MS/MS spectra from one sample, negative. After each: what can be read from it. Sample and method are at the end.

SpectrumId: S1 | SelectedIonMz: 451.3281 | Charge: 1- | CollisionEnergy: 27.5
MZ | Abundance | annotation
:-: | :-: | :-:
451.3295 | 999 | precursor
83.0502 | 301 | C5H7O-
59.0139 | 193 | C2H3O2-
225.1610 | 117 | C12H21N2O2-
391.2703 | 110 | C21H35N4O3- (loss of C3H8O)
81.0346 | 84 | C5H5O-
433.3194 | 78 | 
224.1767 | 47 | C12H22N3O-
333.2301 | 39 | 
125.0718 | 34 | C6H9N2O-
207.1501 | 31 | C12H19N2O-
73.0294 | 25 | C3H5O2-
351.2393 | 15 | C18H31N4O3-
324.2650 | 14 | C18H34N3O2-
71.0138 | 13 | C3H3O2-
187.1335 | 13 | C10H19O3-
Assignment: Ion formula C24H43N4O4-; adduct and structure open. Likely class: Lactams.

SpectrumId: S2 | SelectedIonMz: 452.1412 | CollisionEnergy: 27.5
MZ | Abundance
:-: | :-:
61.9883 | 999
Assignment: Not annotated.

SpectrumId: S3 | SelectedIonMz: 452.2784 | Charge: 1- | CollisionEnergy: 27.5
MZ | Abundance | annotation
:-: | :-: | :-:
255.2330 | 999 | C16H31O2-
452.2786 | 97 | precursor
78.9589 | 52 | O3P-
Assignment: lysophosphatidylethanolamine; LPE 16:0; C21H44NO7P; [M-H]-.

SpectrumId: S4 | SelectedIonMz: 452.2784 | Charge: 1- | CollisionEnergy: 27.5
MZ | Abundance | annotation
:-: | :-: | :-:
255.2330 | 999 | C16H31O2-
452.2786 | 290 | precursor
78.9589 | 198 | O3P-
196.0380 | 95 | C5H11NO5P-
140.0117 | 48 | C2H7NO4P-
Assignment: Level 3: LPE 16:0 | C21H44NO7P | [M-H]-.

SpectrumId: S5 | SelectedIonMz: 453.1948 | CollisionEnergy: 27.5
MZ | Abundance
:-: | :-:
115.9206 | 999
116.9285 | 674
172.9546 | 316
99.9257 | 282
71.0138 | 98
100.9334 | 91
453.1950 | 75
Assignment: No confident match or formula.

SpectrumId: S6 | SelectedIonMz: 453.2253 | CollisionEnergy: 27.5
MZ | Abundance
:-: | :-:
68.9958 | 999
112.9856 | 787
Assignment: No annotation.

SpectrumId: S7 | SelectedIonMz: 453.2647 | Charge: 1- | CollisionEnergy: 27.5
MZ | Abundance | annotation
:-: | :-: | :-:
453.2651 | 999 | precursor
206.0585 | 511 | C11H10O4-•
179.0350 | 204 | C9H7O4-
205.0508 | 148 | C11H9O4-
152.0479 | 126 | C8H8O3-•
135.0452 | 115 | C8H7O2-
123.0451 | 101 | C7H7O2-
151.0400 | 81 | C8H7O3-
233.0454 | 76 | C12H9O5-
180.0429 | 71 | C9H8O4-•
425.2709 | 63 | 
189.0556 | 60 | C11H9O3-
203.0713 | 54 | C12H11O3-
235.0610 | 54 | C12H11O5-
234.0527 | 36 | 
219.0658 | 32 | C12H11O4-
165.0551 | 31 | C9H9O3-
207.0294 | 29 | C10H7O5-
279.2336 | 23 | 
272.1430 | 22 | 
Assignment: Ion formula probably C28H37O5-.

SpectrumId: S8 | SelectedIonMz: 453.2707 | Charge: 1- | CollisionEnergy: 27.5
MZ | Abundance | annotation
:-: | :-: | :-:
59.0139 | 999 | C2H3O2-
393.2484 | 530 | C19H37O8- (loss of C2H4O2)
61.9883 | 239 | 
71.0137 | 156 | C3H3O2-
101.0243 | 134 | C4H5O3-
85.0295 | 119 | C4H5O2-
73.0294 | 75 | C3H5O2-
113.0245 | 74 | C5H5O3-
161.0454 | 46 | C6H9O5-
Assignment: Formula only (level 4): ion C21H41O10-; adduct uncertain.

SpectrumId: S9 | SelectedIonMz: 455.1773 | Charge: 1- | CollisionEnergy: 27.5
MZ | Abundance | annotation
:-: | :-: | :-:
455.1775 | 999 | precursor
131.0713 | 661 | C6H11O3-
59.0139 | 316 | C2H3O2-
71.0138 | 271 | C3H3O2-
85.0659 | 247 | C5H9O-
89.0244 | 244 | C3H5O3-
101.0243 | 240 | C4H5O3-
113.0244 | 90 | C5H5O3-
221.0667 | 86 | C8H13O7-
119.0349 | 80 | C4H7O4-
161.0456 | 79 | C6H9O5-
85.0294 | 77 | C4H5O2-
73.0296 | 74 | C3H5O2-
87.0088 | 57 | C3H3O3-
131.0348 | 52 | C5H7O4-
179.0563 | 51 | C6H11O6-
293.1239 | 50 | C12H21O8-
83.0138 | 31 | C4H3O2-
Assignment: Ion formula C18H31O13-; adduct and structure open.

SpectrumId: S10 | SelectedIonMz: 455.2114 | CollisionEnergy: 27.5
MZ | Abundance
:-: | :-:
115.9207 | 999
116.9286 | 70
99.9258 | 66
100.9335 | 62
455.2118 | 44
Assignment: No annotation.

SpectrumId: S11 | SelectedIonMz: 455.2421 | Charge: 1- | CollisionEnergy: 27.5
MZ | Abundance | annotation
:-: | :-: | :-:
227.2018 | 999 | C14H27O2-
455.2422 | 470 | precursor
152.9960 | 307 | C3H6O5P-
78.9590 | 224 | O3P-
Assignment: lysophosphatidylglycerol; LPG 14:0; C20H41O9P; [M-H]-.

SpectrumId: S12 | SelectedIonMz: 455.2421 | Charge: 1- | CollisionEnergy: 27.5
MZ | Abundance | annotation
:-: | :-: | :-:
227.2018 | 999 | C14H27O2-
455.2421 | 393 | precursor
152.9959 | 343 | C3H6O5P-
78.9591 | 219 | O3P-
Assignment: Lipid: LPG 14:0 (C20H41O9P, [M-H]-).

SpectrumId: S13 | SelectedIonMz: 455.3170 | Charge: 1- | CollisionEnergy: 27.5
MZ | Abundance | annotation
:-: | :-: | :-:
411.3271 | 999 | C28H43O2- (loss of CO2)
455.3171 | 523 | precursor
395.2955 | 435 | C27H39O2- (loss of C2H4O2)
109.0658 | 380 | C7H9O-
355.3011 | 215 | C25H39O-
353.2854 | 204 | C25H37O-
69.0345 | 85 | C4H5O-
377.2849 | 57 | C27H37O- (loss of C2H6O3)
241.1234 | 56 | C16H17O2-
367.3014 | 56 | C26H39O- (loss of C3H4O3)
409.3127 | 56 | 
383.2904 | 51 | 
339.2695 | 41 | C24H35O-
Assignment: Ion formula C29H43O4-; adduct and structure open.

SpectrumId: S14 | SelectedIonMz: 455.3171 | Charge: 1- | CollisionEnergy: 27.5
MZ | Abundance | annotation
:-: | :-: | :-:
109.0659 | 999 | C7H9O-
455.3173 | 711 | precursor
301.2539 | 322 | C21H33O-
107.0503 | 269 | C7H7O-
227.2018 | 154 | C14H27O2-
353.2852 | 105 | C25H37O-
409.3113 | 77 | C28H41O2- (loss of CH2O2)
411.3306 | 68 | 
393.3180 | 45 | 
Assignment: Ion formula C29H43O4-; adduct and structure open.

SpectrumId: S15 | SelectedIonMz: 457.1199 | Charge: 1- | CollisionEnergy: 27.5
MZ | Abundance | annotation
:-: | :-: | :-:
115.0036 | 999 | C4H3O4-
71.0138 | 506 | C3H3O2-
341.1089 | 61 | C12H21O11-
133.0141 | 59 | C4H5O5-
59.0138 | 54 | C2H3O2-
89.0244 | 50 | C3H5O3-
Assignment: Ion formula C16H25O15-; adduct and structure open.

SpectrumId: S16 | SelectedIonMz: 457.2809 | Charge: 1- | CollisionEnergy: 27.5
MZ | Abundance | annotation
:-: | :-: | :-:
59.0138 | 999 | C2H3O2-
89.0243 | 947 | C3H5O3-
71.0138 | 862 | C3H3O2-
277.2170 | 213 | C18H29O2-
101.0244 | 207 | C4H5O3-
179.0562 | 193 | C6H11O6-
113.0243 | 166 | C5H5O3-
119.0347 | 97 | C4H7O4-
85.0295 | 83 | C4H5O2-
161.0456 | 55 | C6H9O5-
143.0347 | 43 | C6H7O4-
72.9930 | 40 | C2HO3-
Assignment: Ion formula probably C24H41O8-.

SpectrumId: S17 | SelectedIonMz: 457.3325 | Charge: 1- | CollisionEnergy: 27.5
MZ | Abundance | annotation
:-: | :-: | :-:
109.0658 | 999 | C7H9O-
457.3333 | 885 | precursor
303.2699 | 308 | C21H35O-
107.0503 | 253 | C7H7O-
411.3248 | 99 | C28H43O2- (loss of CH2O2)
355.3010 | 94 | C25H39O-
395.3321 | 69 | C28H43O- (loss of CH2O3)
413.3441 | 64 | 
Assignment: Ion formula C29H45O4-; adduct and structure open.

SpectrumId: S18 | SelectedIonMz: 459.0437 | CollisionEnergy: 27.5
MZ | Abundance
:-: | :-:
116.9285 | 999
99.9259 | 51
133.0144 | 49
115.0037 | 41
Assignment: No confident match or formula.

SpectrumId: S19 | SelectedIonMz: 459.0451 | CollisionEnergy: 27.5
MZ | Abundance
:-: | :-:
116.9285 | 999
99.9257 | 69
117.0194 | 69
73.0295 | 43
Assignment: No confident match or formula.

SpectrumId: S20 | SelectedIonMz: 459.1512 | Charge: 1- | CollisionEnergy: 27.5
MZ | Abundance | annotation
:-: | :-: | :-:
165.0556 | 999 | C9H9O3-
459.1519 | 616 | precursor
59.0138 | 519 | C2H3O2-
399.1664 | 178 | 
89.0244 | 172 | C3H5O3-
71.0138 | 164 | C3H3O2-
219.1024 | 111 | C13H15O3-
201.0927 | 92 | C13H13O2-
150.0327 | 90 | 
101.0243 | 88 | C4H5O3-
99.0087 | 86 | C4H3O3-
175.1126 | 82 | C12H15O-
113.0243 | 77 | C5H5O3-
121.0660 | 70 | C8H9O-
85.0293 | 66 | C4H5O2-
93.0343 | 62 | C6H5O-
119.0348 | 52 | C4H7O4-
73.0294 | 43 | C3H5O2-
Assignment: Ion formula C20H27O12-; adduct and structure open.

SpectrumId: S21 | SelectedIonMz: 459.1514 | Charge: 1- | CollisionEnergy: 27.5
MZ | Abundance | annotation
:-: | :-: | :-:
459.1516 | 999 | precursor
85.0295 | 374 | C4H5O2-
71.0138 | 318 | C3H3O2-
59.0139 | 292 | C2H3O2-
75.0087 | 281 | C2H3O3-
113.0244 | 272 | C5H5O3-
89.0244 | 135 | C3H5O3-
99.0088 | 88 | C4H3O3-
57.0345 | 79 | C3H5O-
87.0087 | 78 | C3H3O3-
101.0244 | 57 | C4H5O3-
72.9930 | 56 | C2HO3-
109.0294 | 52 | C6H5O2-
95.0137 | 44 | C5H3O2-
153.0193 | 38 | C7H5O4-
119.0349 | 31 | C4H7O4-
83.0138 | 30 | C4H3O2-
173.0451 | 29 | C7H9O5-
55.0187 | 26 | C3H3O-
115.0032 | 23 | C4H3O4-
152.0114 | 23 | 
116.9282 | 22 | 
Assignment: Likely formula C20H28O12 ([M-H]-, ion C20H27O12-).

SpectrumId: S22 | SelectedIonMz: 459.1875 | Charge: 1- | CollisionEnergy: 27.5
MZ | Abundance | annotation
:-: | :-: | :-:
59.0139 | 999 | C2H3O2-
116.9285 | 378 | 
Assignment: Ion formula C21H31O11-; adduct and structure open.

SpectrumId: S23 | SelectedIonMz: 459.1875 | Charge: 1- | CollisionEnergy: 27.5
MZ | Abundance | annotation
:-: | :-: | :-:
59.0139 | 999 | C2H3O2-
399.1661 | 54 | C19H27O9- (loss of C2H4O2)
Assignment: Ion formula C21H31O11-; adduct and structure open.

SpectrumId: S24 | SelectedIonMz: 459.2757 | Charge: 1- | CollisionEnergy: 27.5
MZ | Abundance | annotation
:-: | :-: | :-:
161.0243 | 999 | C9H5O3-
459.2754 | 425 | precursor
133.0294 | 293 | C8H5O2-
297.2435 | 118 | C18H33O3-
135.0451 | 104 | C8H7O2-
Assignment: Likely formula C27H40O6 ([M-H]-, ion C27H39O6-).
Candidates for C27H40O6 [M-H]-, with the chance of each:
O=C(O)CCCCCCCC=CCCCCCCCCOC(=O)C=Cc1ccc(O)c(O)c1 (in silico), p=0.16
other, p=0.84

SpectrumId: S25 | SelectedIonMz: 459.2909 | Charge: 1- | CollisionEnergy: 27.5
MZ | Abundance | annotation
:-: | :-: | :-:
163.1128 | 999 | C11H15O-
459.2909 | 623 | precursor
107.0502 | 289 | C7H7O-
283.1704 | 226 | C19H23O2-
295.1704 | 132 | C20H23O2-
Assignment: Likely formula C31H40O3 ([M-H]-, ion C31H39O3-).
Candidates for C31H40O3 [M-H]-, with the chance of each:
Cc1cc(Cc2cc(C)cc(C(C)(C)C)c2O)c(O)c(Cc2cc(C)cc(C(C)(C)C)c2O)c1, p=0.48
CCCCc1cc(C)cc(Cc2cc(C)cc(Cc3cc(C)cc(CCCC)c3O)c2O)c1O, p=0.05
other, p=0.47

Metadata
Species named by the depositors: Triticum aestivum
Mass spectrometer: Q Exactive
Dataset: Reference metabolome of Triticum aestivum, several tissues, redundant spectra removed
